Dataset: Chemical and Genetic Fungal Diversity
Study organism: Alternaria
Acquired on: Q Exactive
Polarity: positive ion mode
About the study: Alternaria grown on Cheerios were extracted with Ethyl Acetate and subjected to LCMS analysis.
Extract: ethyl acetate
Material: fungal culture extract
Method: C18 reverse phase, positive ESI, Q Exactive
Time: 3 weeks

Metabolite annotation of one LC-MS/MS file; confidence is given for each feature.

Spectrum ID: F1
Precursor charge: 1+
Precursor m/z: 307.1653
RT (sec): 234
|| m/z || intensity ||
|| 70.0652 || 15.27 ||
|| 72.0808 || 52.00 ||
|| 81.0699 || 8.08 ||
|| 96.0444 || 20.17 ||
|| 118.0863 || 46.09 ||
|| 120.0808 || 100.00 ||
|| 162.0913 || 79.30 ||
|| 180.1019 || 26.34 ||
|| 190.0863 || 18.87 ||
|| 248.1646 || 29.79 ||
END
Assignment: Likely formula C16H22N2O4 ([M+H]+, ion C16H23N2O4+). Estimated probability 0.95.
Peak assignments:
  248.1646 C15H22NO2+ loss of CHNO2
  190.0863 C11H12NO2+
  180.1019 C10H14NO2+
  162.0913 C10H12NO+
  120.0808 C8H10N+
  118.0863 C5H12NO2+
  96.0444 C5H6NO+
  81.0699 C6H9+
  72.0808 C4H10N+
  70.0652 C4H8N+
Ranked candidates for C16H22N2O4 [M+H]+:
  acetyl-phenylalanylvaline, CC(=O)NC(Cc1ccccc1)C(=O)NC(C(=O)O)C(C)C: 30%
  something else: 70%

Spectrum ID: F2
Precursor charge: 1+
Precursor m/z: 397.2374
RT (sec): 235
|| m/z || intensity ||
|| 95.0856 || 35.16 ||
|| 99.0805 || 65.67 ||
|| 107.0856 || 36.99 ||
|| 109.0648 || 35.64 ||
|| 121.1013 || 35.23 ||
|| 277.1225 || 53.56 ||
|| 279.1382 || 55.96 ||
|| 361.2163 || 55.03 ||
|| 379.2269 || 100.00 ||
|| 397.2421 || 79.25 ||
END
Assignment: No annotation.

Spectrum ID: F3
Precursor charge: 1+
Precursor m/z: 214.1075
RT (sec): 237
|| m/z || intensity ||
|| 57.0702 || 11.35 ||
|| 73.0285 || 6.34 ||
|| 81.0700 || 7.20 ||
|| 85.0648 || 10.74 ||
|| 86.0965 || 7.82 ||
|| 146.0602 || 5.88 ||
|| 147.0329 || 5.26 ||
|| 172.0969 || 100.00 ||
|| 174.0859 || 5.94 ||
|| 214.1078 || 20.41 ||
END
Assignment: Ion formula C10H16NO4+; adduct and structure open. Estimated probability 1.00.
Peak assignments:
  214.1078 C10H16NO4+ precursor
  172.0969 C8H14NO3+ loss of C2H2O
  146.0602 C9H8NO+ loss of CH8O3
  86.0965 C5H12N+
  85.0648 C5H9O+
  81.0700 C6H9+
  73.0285 C3H5O2+
  57.0702 C4H9+

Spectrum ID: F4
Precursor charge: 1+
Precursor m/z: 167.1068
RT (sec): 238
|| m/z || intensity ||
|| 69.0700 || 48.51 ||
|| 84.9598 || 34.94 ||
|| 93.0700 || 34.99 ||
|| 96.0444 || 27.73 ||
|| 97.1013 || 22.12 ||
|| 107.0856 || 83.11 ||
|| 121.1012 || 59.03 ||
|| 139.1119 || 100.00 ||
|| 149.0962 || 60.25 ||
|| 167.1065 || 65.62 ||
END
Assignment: Likely formula C10H14O2 ([M+H]+, ion C10H15O2+). Estimated probability 0.75.
Peak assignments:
  167.1065 C10H15O2+ precursor
  149.0962 C10H13O+ loss of H2O
  139.1119 C9H15O+ loss of CO
  121.1012 C9H13+ loss of CH2O2
  107.0856 C8H11+ loss of C2H4O2
  97.1013 C7H13+ loss of C3H2O2
  93.0700 C7H9+ loss of C3H6O2
  69.0700 C5H9+ loss of C5H6O2

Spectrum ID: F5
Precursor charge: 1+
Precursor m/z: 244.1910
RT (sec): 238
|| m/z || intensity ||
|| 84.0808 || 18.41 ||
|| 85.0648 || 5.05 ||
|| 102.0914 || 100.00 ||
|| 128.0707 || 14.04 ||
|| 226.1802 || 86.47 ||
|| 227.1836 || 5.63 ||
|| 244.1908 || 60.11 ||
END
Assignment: Likely formula C13H25NO3 ([M+H]+, ion C13H26NO3+). Class: Pyrrolidines. Estimated probability 0.98.
Peak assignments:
  244.1908 C13H26NO3+ precursor
  226.1802 C13H24NO2+ loss of H2O
  128.0707 C6H10NO2+
  102.0914 C5H12NO+
  85.0648 C5H9O+
  84.0808 C5H10N+
Ranked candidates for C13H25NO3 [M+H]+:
  CCCCCC(O)CC(=O)N1CCCC1CO (in silico): 16%
  something else: 84%

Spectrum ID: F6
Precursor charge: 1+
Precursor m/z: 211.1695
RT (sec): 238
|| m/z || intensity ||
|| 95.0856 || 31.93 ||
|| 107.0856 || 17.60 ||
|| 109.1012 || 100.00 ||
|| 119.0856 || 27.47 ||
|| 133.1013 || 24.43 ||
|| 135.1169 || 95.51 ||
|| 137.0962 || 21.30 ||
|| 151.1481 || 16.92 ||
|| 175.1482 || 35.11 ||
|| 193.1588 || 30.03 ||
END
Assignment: Ion formula C13H23O2+; adduct and structure open. Estimated probability 1.00.
Peak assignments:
  193.1588 C13H21O+ loss of H2O
  175.1482 C13H19+ loss of 2 H2O
  151.1481 C11H19+ loss of C2H4O2
  137.0962 C9H13O+ loss of C4H10O
  135.1169 C10H15+ loss of C3H8O2
  133.1013 C10H13+ loss of C3H10O2
  109.1012 C8H13+
  107.0856 C8H11+
  95.0856 C7H11+

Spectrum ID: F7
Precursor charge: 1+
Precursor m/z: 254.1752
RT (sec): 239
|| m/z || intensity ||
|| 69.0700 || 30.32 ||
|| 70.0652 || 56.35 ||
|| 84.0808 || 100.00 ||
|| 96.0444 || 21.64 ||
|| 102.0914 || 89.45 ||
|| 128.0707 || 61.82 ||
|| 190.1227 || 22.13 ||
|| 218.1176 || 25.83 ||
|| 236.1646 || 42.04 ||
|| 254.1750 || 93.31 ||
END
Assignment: Ion formula C14H24NO3+; adduct and structure open. Class: Pyrrolidines. Estimated probability 1.00.
Peak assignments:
  254.1750 C14H24NO3+ precursor
  236.1646 C14H22NO2+ loss of H2O
  190.1227 C12H16NO+ loss of C2H8O2
  128.0707 C6H10NO2+
  102.0914 C5H12NO+
  96.0444 C5H6NO+
  84.0808 C5H10N+
  70.0652 C4H8N+
  69.0700 C5H9+

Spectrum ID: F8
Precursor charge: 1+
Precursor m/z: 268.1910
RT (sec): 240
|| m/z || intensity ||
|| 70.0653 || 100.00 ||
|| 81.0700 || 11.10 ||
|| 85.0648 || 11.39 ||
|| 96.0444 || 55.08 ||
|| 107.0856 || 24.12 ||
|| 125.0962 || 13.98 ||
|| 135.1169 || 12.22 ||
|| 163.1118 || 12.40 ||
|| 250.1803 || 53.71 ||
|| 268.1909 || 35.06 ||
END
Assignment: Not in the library, but it fragments like *N1C=CCC1 with * = one 11:1;O3 acyl chain offset by -15.9949 = -O. 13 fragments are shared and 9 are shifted. Formula C15H25NO3, [M+H]+. The scaffold is a hypothesis.
Peak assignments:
  268.1909 C15H26NO3+ precursor
  250.1803 C15H24NO2+ loss of H2O
  163.1118 C11H15O+
  125.0962 C8H13O+
  107.0856 C8H11+
  96.0444 C5H6NO+
  81.0700 C6H9+
  70.0653 C4H8N+

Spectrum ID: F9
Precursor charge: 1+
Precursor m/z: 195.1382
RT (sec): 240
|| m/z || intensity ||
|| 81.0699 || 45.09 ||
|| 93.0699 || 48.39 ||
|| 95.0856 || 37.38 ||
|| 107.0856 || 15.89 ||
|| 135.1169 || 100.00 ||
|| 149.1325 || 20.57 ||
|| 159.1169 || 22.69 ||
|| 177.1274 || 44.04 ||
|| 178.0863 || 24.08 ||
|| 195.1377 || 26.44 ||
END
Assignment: Ion formula C12H19O2+; adduct and structure open. Estimated probability 1.00.
Peak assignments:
  195.1377 C12H19O2+ precursor
  177.1274 C12H17O+ loss of H2O
  159.1169 C12H15+ loss of 2 H2O
  149.1325 C11H17+ loss of CH2O2
  135.1169 C10H15+ loss of C2H4O2
  107.0856 C8H11+ loss of C4H8O2
  95.0856 C7H11+
  93.0699 C7H9+
  81.0699 C6H9+

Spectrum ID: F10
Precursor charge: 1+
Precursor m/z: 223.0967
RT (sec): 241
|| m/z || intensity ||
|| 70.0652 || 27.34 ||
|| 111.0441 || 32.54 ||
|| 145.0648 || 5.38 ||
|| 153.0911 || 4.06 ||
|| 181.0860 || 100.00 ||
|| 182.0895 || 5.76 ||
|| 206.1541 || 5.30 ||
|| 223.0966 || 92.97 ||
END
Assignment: Level 4: C12H15O4+.
Peak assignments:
  223.0966 C12H15O4+ precursor
  181.0860 C10H13O3+ loss of C2H2O
  153.0911 C9H13O2+ loss of C3H2O2
  145.0648 C10H9O+ loss of C2H6O3
  111.0441 C6H7O2+

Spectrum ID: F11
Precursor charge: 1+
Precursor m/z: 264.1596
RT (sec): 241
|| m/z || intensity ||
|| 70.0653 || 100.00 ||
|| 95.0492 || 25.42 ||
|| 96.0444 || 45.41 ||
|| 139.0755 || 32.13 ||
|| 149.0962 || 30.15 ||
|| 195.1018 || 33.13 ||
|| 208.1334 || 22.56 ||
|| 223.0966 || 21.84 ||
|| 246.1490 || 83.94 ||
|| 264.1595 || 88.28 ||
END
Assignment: Ion formula C15H22NO3+; adduct and structure open. Estimated probability 0.99.
Peak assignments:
  264.1595 C15H22NO3+ precursor
  246.1490 C15H20NO2+ loss of H2O
  208.1334 C12H18NO2+ loss of C3H4O
  195.1018 C11H15O3+ loss of C4H7N
  149.0962 C10H13O+
  139.0755 C8H11O2+
  96.0444 C5H6NO+
  95.0492 C6H7O+
  70.0653 C4H8N+

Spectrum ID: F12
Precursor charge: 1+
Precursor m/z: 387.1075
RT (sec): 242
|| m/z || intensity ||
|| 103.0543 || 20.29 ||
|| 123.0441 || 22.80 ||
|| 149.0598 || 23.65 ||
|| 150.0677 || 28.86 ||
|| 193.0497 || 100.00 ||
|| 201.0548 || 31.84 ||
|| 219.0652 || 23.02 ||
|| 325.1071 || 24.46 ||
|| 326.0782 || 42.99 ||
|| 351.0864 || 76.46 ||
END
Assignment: Likely formula C20H18O8 ([M+H]+, ion C20H19O8+). Estimated probability 0.96.
Peak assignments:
  351.0864 C20H15O6+ loss of 2 H2O
  326.0782 C18H14O6+•
  325.1071 C19H17O5+ loss of CH2O3
  219.0652 C12H11O4+
  201.0548 C12H9O3+
  193.0497 C10H9O4+
  150.0677 C9H10O2+•
  149.0598 C9H9O2+
  123.0441 C7H7O2+
  103.0543 C8H7+
Ranked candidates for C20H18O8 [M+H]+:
  DCA-CC, COc1cc(C2Oc3c(OC)cc(C=CC(=O)O)cc3C2C(=O)O)ccc1O: 9%
  COc1cc(C=CC(=O)O)ccc1Oc1cc(C=CC(=O)O)cc(OC)c1O: 4%
  something else: 87%
